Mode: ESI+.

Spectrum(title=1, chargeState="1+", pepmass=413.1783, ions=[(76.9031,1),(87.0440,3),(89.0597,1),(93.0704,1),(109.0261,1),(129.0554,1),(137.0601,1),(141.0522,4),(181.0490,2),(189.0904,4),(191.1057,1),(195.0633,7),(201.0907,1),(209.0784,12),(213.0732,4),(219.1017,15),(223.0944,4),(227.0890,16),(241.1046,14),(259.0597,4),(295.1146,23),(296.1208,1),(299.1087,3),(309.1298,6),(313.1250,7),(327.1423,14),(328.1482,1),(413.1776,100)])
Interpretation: C18H30NaO9+; most likely C18H30O9 as [M+Na]+. No structure assigned. RT = 187 s.
Peak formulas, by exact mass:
413.1776 precursor
313.1250 C13H22NaO7+
309.1298 C14H22NaO6+
299.1087 C12H20NaO7+
295.1146 C13H20NaO6+
241.1046 C10H18NaO5+
227.0890 C9H16NaO5+
223.0944 C10H16NaO4+
219.1017 C13H15O3+
213.0732 C8H14NaO5+
209.0784 C9H14NaO4+
201.0907 C13H13O2+
195.0633 C8H12NaO4+
189.0904 C12H13O2+
181.0490 C9H9O4+
141.0522 C5H10NaO3+
137.0601 C8H9O2+
109.0261 C4H6NaO2+
89.0597 C4H9O2+
87.0440 C4H7O2+

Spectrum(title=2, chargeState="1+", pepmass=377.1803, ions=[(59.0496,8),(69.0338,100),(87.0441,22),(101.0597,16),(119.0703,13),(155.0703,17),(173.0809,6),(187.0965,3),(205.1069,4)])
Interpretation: C17H29O9+; most likely C17H28O9 as [M+H]+. No structure assigned. Class: Carboxylic acids and derivatives. RT = 185 s.
Possible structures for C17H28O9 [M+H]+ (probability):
0.15 COC(=O)CC(C)OC(=O)CC(C)OC(=O)CC(C)OC(=O)CC(C)O (in silico)
0.03 COC(C)CC(=O)OC(C)CC(=O)OC(C)CC(=O)OC(C)CC(=O)O (in silico)
0.82 other
Peak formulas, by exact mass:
205.1069 C9H17O5+
173.0809 C8H13O4+
155.0703 C8H11O3+
119.0703 C5H11O3+
101.0597 C5H9O2+
87.0441 C4H7O2+
69.0338 C4H5O+
59.0496 C3H7O+

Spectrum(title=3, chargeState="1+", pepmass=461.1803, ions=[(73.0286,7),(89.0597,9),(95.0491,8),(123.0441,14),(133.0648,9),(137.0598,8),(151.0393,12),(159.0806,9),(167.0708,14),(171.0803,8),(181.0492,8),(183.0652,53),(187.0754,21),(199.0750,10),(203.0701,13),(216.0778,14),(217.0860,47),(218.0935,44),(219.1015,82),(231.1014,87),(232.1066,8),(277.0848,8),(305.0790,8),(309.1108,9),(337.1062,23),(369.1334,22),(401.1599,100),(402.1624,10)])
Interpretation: Ion formula C24H29O9+; adduct and structure open. RT = 188 s.
Peak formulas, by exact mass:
401.1599 C22H25O7+
369.1334 C21H21O6+
309.1108 C19H17O4+
231.1014 C14H15O3+
219.1015 C13H15O3+
218.0935 C13H14O3+•
217.0860 C13H13O3+
216.0778 C13H12O3+•
203.0701 C12H11O3+
199.0750 C13H11O2+
187.0754 C12H11O2+
183.0652 C9H11O4+
181.0492 C9H9O4+
171.0803 C12H11O+
167.0708 C9H11O3+
159.0806 C11H11O+
151.0393 C8H7O3+
137.0598 C8H9O2+
133.0648 C9H9O+
123.0441 C7H7O2+
95.0491 C6H7O+
89.0597 C4H9O2+
73.0286 C3H5O2+

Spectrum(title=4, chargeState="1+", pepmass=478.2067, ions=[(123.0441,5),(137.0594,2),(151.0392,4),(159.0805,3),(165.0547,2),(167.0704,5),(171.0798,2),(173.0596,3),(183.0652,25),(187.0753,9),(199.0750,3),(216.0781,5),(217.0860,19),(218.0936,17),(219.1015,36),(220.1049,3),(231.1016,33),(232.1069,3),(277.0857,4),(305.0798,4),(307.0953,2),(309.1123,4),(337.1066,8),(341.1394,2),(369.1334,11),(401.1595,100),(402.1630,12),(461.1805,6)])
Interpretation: C24H32NO9+; most likely C24H28O9 as [M+NH4]+. No structure assigned. RT = 188 s.
Peak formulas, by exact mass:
461.1805 C24H29O9+
401.1595 C22H25O7+
369.1334 C21H21O6+
231.1016 C14H15O3+
219.1015 C13H15O3+
218.0936 C13H14O3+•
217.0860 C13H13O3+
187.0753 C12H11O2+
183.0652 C9H11O4+
167.0704 C9H11O3+
151.0392 C8H7O3+
123.0441 C7H7O2+

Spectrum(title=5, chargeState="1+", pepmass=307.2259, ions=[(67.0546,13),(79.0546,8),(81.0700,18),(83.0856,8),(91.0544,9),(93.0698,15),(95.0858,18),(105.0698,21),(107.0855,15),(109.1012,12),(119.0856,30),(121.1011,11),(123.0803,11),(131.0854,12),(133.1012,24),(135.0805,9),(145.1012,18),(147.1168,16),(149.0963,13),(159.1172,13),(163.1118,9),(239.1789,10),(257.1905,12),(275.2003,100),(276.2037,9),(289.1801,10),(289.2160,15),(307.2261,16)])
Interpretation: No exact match. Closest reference: FA 18:2;O3 ([M+H-2H2O]+ 293.2111), shifted by +14.0157 (+CH2). That gives C19H31O3+. Likely change: one more CH2 (methylated form or homolog). The scaffold is a hypothesis. RT = 192 s.
Peak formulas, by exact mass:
307.2261 precursor
289.2160 C19H29O2+
275.2003 C18H27O2+
257.1905 C18H25O+
239.1789 C18H23+
163.1118 C11H15O+
159.1172 C12H15+
149.0963 C10H13O+
147.1168 C11H15+
145.1012 C11H13+
135.0805 C9H11O+
133.1012 C10H13+
131.0854 C10H11+
123.0803 C8H11O+
121.1011 C9H13+
119.0856 C9H11+
109.1012 C8H13+
107.0855 C8H11+
105.0698 C8H9+
95.0858 C7H11+
93.0698 C7H9+
91.0544 C7H7+
83.0856 C6H11+
81.0700 C6H9+
79.0546 C6H7+
67.0546 C5H7+

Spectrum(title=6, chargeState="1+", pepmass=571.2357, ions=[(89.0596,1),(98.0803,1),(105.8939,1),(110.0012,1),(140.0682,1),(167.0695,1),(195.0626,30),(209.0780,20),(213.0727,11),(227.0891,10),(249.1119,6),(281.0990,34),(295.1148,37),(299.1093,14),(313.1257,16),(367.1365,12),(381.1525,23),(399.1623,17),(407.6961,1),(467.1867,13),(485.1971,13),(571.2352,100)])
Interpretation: C25H40NaO13+; most likely C25H40O13 as [M+Na]+. No structure assigned. RT = 206 s.
Possible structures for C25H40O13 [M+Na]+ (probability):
0.08 COC(=O)CC(C)OC(=O)CC(C)OC(=O)CC(C)OC(=O)CC(C)OC(=O)CC(C)OC(=O)CC(C)O (in silico)
0.05 CCC(O)C(=O)OC(CC)C(=O)OC(CC)C(=O)OC(CC)C(=O)OC(CC)C(=O)OC(CC)C(=O)OC
0.87 other
Peak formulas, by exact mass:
571.2352 precursor
485.1971 C21H34NaO11+
467.1867 C21H32NaO10+
399.1623 C17H28NaO9+
313.1257 C13H22NaO7+
299.1093 C12H20NaO7+
295.1148 C13H20NaO6+
281.0990 C12H18NaO6+
249.1119 C14H17O4+
227.0891 C9H16NaO5+
213.0727 C8H14NaO5+
209.0780 C9H14NaO4+
195.0626 C8H12NaO4+

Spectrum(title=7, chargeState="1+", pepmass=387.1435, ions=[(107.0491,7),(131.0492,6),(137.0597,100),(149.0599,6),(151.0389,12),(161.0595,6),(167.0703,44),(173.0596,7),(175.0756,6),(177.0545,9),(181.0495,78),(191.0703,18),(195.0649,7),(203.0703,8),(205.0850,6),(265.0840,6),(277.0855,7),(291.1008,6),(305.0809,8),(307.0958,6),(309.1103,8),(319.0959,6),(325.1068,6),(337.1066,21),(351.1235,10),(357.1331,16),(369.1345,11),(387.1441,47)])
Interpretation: Ion formula C21H23O7+; adduct and structure open. RT = 182 s.
Peak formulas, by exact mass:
387.1441 precursor
369.1345 C21H21O6+
357.1331 C20H21O6+
351.1235 C21H19O5+
337.1066 C20H17O5+
325.1068 C19H17O5+
319.0959 C20H15O4+
309.1103 C19H17O4+
307.0958 C19H15O4+
305.0809 C19H13O4+
291.1008 C19H15O3+
277.0855 C18H13O3+
205.0850 C12H13O3+
203.0703 C12H11O3+
195.0649 C10H11O4+
191.0703 C11H11O3+
181.0495 C9H9O4+
177.0545 C10H9O3+
175.0756 C11H11O2+
173.0596 C11H9O2+
167.0703 C9H11O3+
161.0595 C10H9O2+
151.0389 C8H7O3+
149.0599 C9H9O2+
137.0597 C8H9O2+
131.0492 C9H7O+
107.0491 C7H7O+

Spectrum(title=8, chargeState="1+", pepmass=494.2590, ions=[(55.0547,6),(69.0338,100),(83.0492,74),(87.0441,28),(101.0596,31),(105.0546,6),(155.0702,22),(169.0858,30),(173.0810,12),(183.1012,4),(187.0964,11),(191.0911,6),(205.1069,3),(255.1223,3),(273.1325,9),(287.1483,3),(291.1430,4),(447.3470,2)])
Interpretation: C22H40NO11+; most likely C22H36O11 as [M+NH4]+. No structure assigned. RT = 203 s.
Peak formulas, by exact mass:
273.1325 C13H21O6+
191.0911 C8H15O5+
187.0964 C9H15O4+
183.1012 C10H15O3+
173.0810 C8H13O4+
169.0858 C9H13O3+
155.0702 C8H11O3+
105.0546 C4H9O3+
101.0596 C5H9O2+
87.0441 C4H7O2+
83.0492 C5H7O+
69.0338 C4H5O+
55.0547 C4H7+

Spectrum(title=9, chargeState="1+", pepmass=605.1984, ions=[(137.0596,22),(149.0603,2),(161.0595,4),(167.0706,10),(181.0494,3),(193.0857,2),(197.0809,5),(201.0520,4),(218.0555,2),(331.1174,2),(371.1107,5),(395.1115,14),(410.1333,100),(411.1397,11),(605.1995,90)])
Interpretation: C31H34NaO11+; most likely C31H34O11 as [M+Na]+. No structure assigned. RT = 181 s.
Peak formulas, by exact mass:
605.1995 precursor
201.0520 C10H10NaO3+
197.0809 C10H13O4+
167.0706 C9H11O3+
161.0595 C10H9O2+
137.0596 C8H9O2+

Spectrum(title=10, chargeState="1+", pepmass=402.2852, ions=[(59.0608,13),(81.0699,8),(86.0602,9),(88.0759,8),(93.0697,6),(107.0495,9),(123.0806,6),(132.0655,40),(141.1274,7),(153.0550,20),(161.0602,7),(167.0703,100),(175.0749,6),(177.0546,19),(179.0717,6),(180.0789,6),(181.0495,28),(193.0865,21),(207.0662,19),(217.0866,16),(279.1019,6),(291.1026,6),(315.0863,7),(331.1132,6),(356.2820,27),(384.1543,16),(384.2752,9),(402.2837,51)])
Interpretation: Ion formula probably C21H40NO6+. RT = 194 s.
Peak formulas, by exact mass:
402.2837 precursor
384.2752 C21H38NO5+
356.2820 C20H38NO4+
217.0866 C13H13O3+
207.0662 C11H11O4+
193.0865 C11H13O3+
181.0495 C9H9O4+
177.0546 C10H9O3+
175.0749 C11H11O2+
167.0703 C9H11O3+
161.0602 C10H9O2+
153.0550 C8H9O3+
141.1274 C9H17O+
123.0806 C8H11O+
107.0495 C7H7O+
93.0697 C7H9+
81.0699 C6H9+

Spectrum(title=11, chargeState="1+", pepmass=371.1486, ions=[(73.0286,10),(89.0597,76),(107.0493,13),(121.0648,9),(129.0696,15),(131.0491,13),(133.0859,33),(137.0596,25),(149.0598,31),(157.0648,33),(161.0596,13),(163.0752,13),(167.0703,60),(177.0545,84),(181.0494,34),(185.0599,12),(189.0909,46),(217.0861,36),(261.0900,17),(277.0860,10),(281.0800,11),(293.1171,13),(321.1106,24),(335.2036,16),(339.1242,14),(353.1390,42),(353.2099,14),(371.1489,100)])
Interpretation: Ion formula C21H23O6+; adduct and structure open. RT = 205 s.
Peak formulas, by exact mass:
371.1489 precursor
353.1390 C21H21O5+
339.1242 C20H19O5+
321.1106 C20H17O4+
293.1171 C19H17O3+
281.0800 C17H13O4+
277.0860 C18H13O3+
261.0900 C18H13O2+
217.0861 C13H13O3+
189.0909 C12H13O2+
185.0599 C12H9O2+
181.0494 C9H9O4+
177.0545 C10H9O3+
167.0703 C9H11O3+
163.0752 C10H11O2+
161.0596 C10H9O2+
157.0648 C11H9O+
149.0598 C9H9O2+
137.0596 C8H9O2+
131.0491 C9H7O+
129.0696 C10H9+
121.0648 C8H9O+
107.0493 C7H7O+
73.0286 C3H5O2+

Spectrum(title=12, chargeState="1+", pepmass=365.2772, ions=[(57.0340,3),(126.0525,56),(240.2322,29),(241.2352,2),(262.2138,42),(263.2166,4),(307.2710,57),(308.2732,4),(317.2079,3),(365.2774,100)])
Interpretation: [M+Na]+ of C19H38N2O3: Lauramidopropyl betaine, CCCCCCCCCCCC(=O)NCCC[N+](C)(C)CC(=O)[O-], or an isomer much like it. RT = 204 s.
Possible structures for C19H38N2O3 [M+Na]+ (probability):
0.94 Lauramidopropyl betaine, CCCCCCCCCCCC(=O)NCCC[N+](C)(C)CC(=O)[O-]
0.06 other
Peak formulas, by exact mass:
365.2774 precursor
307.2710 C17H36N2NaO+
262.2138 C15H29NNaO+
240.2322 C15H30NO+
126.0525 C4H9NNaO2+
57.0340 C3H5O+

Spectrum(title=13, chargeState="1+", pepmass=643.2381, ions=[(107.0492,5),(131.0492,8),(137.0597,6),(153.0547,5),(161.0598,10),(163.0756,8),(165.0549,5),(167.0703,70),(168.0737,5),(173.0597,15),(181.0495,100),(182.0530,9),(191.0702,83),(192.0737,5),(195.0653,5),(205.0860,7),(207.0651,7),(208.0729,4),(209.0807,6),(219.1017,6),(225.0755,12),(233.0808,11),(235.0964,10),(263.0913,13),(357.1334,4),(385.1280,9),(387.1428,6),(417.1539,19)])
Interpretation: C33H39O13+; most likely C33H38O13 as [M+H]+. No structure assigned. Class: Furanoid lignans. RT = 185 s.
Peak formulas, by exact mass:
417.1539 C22H25O8+
387.1428 C21H23O7+
385.1280 C21H21O7+
357.1334 C20H21O6+
263.0913 C14H15O5+
235.0964 C13H15O4+
233.0808 C13H13O4+
225.0755 C11H13O5+
219.1017 C13H15O3+
209.0807 C11H13O4+
207.0651 C11H11O4+
205.0860 C12H13O3+
195.0653 C10H11O4+
191.0702 C11H11O3+
181.0495 C9H9O4+
173.0597 C11H9O2+
167.0703 C9H11O3+
165.0549 C9H9O3+
163.0756 C10H11O2+
161.0598 C10H9O2+
153.0547 C8H9O3+
137.0597 C8H9O2+
131.0492 C9H7O+
107.0492 C7H7O+

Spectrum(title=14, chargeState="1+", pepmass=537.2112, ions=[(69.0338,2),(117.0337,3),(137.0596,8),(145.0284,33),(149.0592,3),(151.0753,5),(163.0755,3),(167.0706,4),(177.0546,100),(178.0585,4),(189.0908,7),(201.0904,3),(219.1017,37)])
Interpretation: Ion formula C30H33O9+; adduct and structure open. RT = 187 s.
Peak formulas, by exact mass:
219.1017 C13H15O3+
189.0908 C12H13O2+
177.0546 C10H9O3+
151.0753 C9H11O2+
145.0284 C9H5O2+
137.0596 C8H9O2+

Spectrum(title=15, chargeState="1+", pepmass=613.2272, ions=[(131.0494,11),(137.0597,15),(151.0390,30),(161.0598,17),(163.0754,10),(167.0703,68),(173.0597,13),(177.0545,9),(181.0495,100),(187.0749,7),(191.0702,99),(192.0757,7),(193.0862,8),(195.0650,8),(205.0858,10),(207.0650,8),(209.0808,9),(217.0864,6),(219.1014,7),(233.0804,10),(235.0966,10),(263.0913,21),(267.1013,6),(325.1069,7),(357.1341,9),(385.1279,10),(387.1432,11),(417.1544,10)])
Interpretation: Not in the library, but it fragments like HDPP-syringaresinol (COc1cc(C(=O)C(CO)Oc2c(OC)cc(C3OCC4C(c5cc(OC)c(O)c(OC)c5)OCC34)cc2OC)cc(OC)c1O) offset by -30.0106 = -CH2O. Ion C32H37O12+, neutral C32H36O12. The scaffold is a hypothesis. RT = 186 s.
Peak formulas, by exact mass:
417.1544 C22H25O8+
387.1432 C21H23O7+
385.1279 C21H21O7+
357.1341 C20H21O6+
325.1069 C19H17O5+
267.1013 C17H15O3+
263.0913 C14H15O5+
235.0966 C13H15O4+
233.0804 C13H13O4+
219.1014 C13H15O3+
217.0864 C13H13O3+
209.0808 C11H13O4+
207.0650 C11H11O4+
205.0858 C12H13O3+
195.0650 C10H11O4+
193.0862 C11H13O3+
191.0702 C11H11O3+
187.0749 C12H11O2+
181.0495 C9H9O4+
177.0545 C10H9O3+
173.0597 C11H9O2+
167.0703 C9H11O3+
163.0754 C10H11O2+
161.0598 C10H9O2+
151.0390 C8H7O3+
137.0597 C8H9O2+
131.0494 C9H7O+

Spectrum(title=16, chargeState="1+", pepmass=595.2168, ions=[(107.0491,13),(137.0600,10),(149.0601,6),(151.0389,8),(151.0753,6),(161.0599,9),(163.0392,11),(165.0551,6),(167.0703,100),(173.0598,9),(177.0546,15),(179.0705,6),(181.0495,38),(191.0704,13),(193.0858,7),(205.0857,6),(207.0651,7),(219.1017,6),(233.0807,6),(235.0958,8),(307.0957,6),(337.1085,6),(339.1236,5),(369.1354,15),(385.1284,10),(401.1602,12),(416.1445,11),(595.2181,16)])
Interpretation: Ion formula C32H35O11+; adduct and structure open. RT = 183 s.
Peak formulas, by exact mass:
595.2181 precursor
416.1445 C22H24O8+•
401.1602 C22H25O7+
385.1284 C21H21O7+
369.1354 C21H21O6+
339.1236 C20H19O5+
337.1085 C20H17O5+
307.0957 C19H15O4+
235.0958 C13H15O4+
233.0807 C13H13O4+
219.1017 C13H15O3+
207.0651 C11H11O4+
205.0857 C12H13O3+
193.0858 C11H13O3+
191.0704 C11H11O3+
181.0495 C9H9O4+
179.0705 C10H11O3+
177.0546 C10H9O3+
173.0598 C11H9O2+
167.0703 C9H11O3+
165.0551 C9H9O3+
163.0392 C9H7O3+
161.0599 C10H9O2+
151.0753 C9H11O2+
151.0389 C8H7O3+
149.0601 C9H9O2+
137.0600 C8H9O2+
107.0491 C7H7O+

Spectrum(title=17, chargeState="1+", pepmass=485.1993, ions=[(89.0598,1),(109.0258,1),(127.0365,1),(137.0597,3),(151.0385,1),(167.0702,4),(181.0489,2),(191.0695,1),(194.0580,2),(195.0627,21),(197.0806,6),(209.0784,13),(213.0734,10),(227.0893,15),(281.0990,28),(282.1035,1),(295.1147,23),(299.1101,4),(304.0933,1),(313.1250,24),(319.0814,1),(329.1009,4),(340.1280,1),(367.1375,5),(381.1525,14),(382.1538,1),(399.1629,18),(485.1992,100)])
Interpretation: C21H34NaO11+; most likely C21H34O11 as [M+Na]+. No structure assigned. Class: Carboxylic acids and derivatives. RT = 192 s.
Possible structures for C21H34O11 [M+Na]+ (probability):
0.20 COC(=O)CC(C)OC(=O)CC(C)OC(=O)CC(C)OC(=O)CC(C)OC(=O)CC(C)O (in silico)
0.80 other
Peak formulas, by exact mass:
485.1992 precursor
329.1009 C18H17O6+
313.1250 C13H22NaO7+
299.1101 C12H20NaO7+
295.1147 C13H20NaO6+
281.0990 C12H18NaO6+
227.0893 C9H16NaO5+
213.0734 C8H14NaO5+
209.0784 C9H14NaO4+
197.0806 C10H13O4+
195.0627 C8H12NaO4+
181.0489 C9H9O4+
167.0702 C9H11O3+
137.0597 C8H9O2+

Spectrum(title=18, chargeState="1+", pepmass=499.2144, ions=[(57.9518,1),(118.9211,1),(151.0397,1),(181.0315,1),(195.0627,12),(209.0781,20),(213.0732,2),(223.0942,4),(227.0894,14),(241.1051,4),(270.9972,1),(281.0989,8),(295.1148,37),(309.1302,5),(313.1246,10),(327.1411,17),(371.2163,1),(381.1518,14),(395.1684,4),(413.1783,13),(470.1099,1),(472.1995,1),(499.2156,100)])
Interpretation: C22H36NaO11+; most likely C22H36O11 as [M+Na]+. No structure assigned. RT = 203 s.
Peak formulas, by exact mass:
499.2156 precursor
381.1518 C17H26NaO8+
327.1411 C14H24NaO7+
313.1246 C13H22NaO7+
309.1302 C14H22NaO6+
295.1148 C13H20NaO6+
281.0989 C12H18NaO6+
241.1051 C10H18NaO5+
227.0894 C9H16NaO5+
223.0942 C10H16NaO4+
213.0732 C8H14NaO5+
209.0781 C9H14NaO4+
195.0627 C8H12NaO4+

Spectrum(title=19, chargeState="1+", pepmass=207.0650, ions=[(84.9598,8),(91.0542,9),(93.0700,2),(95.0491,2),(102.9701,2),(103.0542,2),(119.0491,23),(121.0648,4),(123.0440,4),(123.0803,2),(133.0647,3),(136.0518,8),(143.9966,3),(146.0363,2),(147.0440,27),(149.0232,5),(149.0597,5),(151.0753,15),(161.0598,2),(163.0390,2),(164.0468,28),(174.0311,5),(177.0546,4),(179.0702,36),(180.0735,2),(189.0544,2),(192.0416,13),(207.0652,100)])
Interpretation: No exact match. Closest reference: 3,4-Dimethoxycinnamic acid, COc1ccc(C=CC(=O)O)cc1OC ([M+H-H2O]+ 191.0703), shifted by +15.9949 (+O). That gives C11H11O4+. Treat the relationship as a lead only. RT = 183 s.
Peak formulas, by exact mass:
207.0652 precursor
192.0416 C10H8O4+•
179.0702 C10H11O3+
177.0546 C10H9O3+
164.0468 C9H8O3+•
163.0390 C9H7O3+
161.0598 C10H9O2+
151.0753 C9H11O2+
149.0597 C9H9O2+
149.0232 C8H5O3+
147.0440 C9H7O2+
136.0518 C8H8O2+•
133.0647 C9H9O+
123.0440 C7H7O2+
121.0648 C8H9O+
119.0491 C8H7O+
103.0542 C8H7+
95.0491 C6H7O+
91.0542 C7H7+

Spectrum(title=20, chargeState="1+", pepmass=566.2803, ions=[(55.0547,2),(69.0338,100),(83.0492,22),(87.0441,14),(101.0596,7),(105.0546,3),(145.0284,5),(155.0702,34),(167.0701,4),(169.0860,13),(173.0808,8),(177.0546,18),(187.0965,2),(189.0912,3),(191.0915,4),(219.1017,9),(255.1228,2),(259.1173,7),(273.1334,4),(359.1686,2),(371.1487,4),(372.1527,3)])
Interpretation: C25H44NO13+; most likely C25H40O13 as [M+NH4]+. No structure assigned. RT = 206 s.
Possible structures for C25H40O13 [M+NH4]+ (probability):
0.20 COC(=O)CC(C)OC(=O)CC(C)OC(=O)CC(C)OC(=O)CC(C)OC(=O)CC(C)OC(=O)CC(C)O (in silico)
0.80 other
Peak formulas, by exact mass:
259.1173 C12H19O6+
219.1017 C13H15O3+
191.0915 C8H15O5+
177.0546 C10H9O3+
173.0808 C8H13O4+
169.0860 C9H13O3+
155.0702 C8H11O3+
145.0284 C9H5O2+
101.0596 C5H9O2+
87.0441 C4H7O2+
83.0492 C5H7O+
69.0338 C4H5O+

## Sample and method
Source given for the study: environmental samples
Mass spectrometer: Q Exactive
Preparation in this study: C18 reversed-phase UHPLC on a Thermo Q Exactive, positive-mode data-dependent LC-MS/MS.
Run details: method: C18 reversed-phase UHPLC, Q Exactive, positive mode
Data set: EMP 500 Metabolomics
